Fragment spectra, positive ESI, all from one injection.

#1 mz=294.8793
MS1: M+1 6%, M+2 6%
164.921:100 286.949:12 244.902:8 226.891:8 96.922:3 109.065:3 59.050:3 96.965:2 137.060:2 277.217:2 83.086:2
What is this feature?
No annotation. It comes off at 33.8 min. CE 27.5.

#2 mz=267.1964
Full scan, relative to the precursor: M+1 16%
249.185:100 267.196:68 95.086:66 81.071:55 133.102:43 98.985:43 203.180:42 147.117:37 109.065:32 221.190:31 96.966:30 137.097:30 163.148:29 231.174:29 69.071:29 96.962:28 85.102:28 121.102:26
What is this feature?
The ion is C16H27O3+. It comes off at 33.1 min. CE 27.5.
Assigned peaks: 267.196 C16H27O3+ (precursor) | 249.185 C16H25O2+ (loss of H2O) | 231.174 C16H23O+ (loss of 2 H2O) | 221.190 C15H25O+ (loss of CH2O2) | 203.180 C15H23+ (loss of CH2O2 + H2O) | 163.148 C12H19+ | 147.117 C11H15+ | 137.097 C9H13O+ | 133.102 C10H13+ | 121.102 C9H13+ | 109.065 C7H9O+ | 95.086 C7H11+ | 85.102 C6H13+ | 81.071 C6H9+ | 69.071 C5H9+

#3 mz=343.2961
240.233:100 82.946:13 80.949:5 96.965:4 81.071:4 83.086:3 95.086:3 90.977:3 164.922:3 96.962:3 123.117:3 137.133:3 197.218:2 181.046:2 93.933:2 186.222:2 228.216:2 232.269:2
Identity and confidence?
The ion is C19H39N2O3+. Class: Carboxylic acids and derivatives. It comes off at 34.9 min. CE 27.5.
Assigned peaks: 240.233 C15H30NO+ | 81.071 C6H9+

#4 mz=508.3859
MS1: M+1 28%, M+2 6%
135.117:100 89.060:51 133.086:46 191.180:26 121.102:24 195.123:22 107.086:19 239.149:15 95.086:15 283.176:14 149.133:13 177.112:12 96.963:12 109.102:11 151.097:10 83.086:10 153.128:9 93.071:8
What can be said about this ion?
C26H54NO8+; most likely C26H50O8 as [M+NH4]+. No structure assigned. It comes off at 35.0 min. CE 27.5.
Assigned peaks: 283.176 C12H27O7+ | 239.149 C10H23O6+ | 195.123 C8H19O5+ | 191.180 C14H23+ | 177.112 C8H17O4+ | 153.128 C10H17O+ | 151.097 C6H15O4+ | 149.133 C11H17+ | 135.117 C10H15+ | 133.086 C6H13O3+ | 121.102 C9H13+ | 109.102 C8H13+ | 107.086 C8H11+ | 95.086 C7H11+ | 93.071 C7H9+ | 89.060 C4H9O2+ | 83.086 C6H11+

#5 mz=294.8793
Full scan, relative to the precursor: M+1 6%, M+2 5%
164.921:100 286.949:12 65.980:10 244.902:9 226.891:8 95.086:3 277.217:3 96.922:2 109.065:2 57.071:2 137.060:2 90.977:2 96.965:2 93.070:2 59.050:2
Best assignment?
Not annotated. It comes off at 34.0 min. CE 27.5.

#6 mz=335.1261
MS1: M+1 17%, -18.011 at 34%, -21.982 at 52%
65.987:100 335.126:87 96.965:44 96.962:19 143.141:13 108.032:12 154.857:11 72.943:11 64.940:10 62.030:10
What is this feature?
Not annotated. It comes off at 32.8 min. CE 27.5.

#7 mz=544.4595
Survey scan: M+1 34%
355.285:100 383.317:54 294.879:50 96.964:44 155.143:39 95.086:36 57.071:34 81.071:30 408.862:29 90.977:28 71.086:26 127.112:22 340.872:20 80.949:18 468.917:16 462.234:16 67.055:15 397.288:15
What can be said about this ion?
C31H62NO6+; most likely C31H58O6 as [M+NH4]+. No structure assigned. Class: Glycerolipids. It comes off at 33.2 min. CE 27.5.
Assigned peaks: 383.317 C23H43O4+ | 355.285 C21H39O4+ | 155.143 C10H19O+ | 127.112 C8H15O+ | 95.086 C7H11+ | 81.071 C6H9+ | 71.086 C5H11+ | 67.055 C5H7+ | 57.071 C4H9+

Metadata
Organism: Homo sapiens
Mass spectrometer: Thermo Q Exactive Orbitrap
Preparation in this study: Three-phase extraction (Hex:EtAc:ACN:water) with SPLASH internal standards; hexane and ACN phases analysed separately; reversed-phase Accucore C18 LC, Q Exactive Orbitrap, positive mode, dd-MS2.
Study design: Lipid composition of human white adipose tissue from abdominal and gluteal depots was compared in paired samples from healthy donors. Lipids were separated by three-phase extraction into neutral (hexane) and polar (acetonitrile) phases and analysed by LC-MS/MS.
Extract: acetonitrile phase (polar lipids)
Clinical group: healthy
Material: adipose tissue
Sample: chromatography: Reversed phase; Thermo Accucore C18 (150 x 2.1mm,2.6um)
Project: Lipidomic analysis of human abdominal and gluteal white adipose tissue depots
